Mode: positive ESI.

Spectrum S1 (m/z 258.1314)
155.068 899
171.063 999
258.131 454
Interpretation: The ion is C10H21NNaO5+. Another ion of the same compound would help confirm this. Estimated probability 0.94. Eluted at 20 s.
Annotated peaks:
- 258.131 C10H21NNaO5+ (precursor)
- 171.063 C6H12NaO4+ (loss of C4H9NO)
- 155.068 C6H12NaO3+ (loss of C4H9NO2)

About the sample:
Source given for the study: environmental samples
Acquired on: Q Exactive
Method: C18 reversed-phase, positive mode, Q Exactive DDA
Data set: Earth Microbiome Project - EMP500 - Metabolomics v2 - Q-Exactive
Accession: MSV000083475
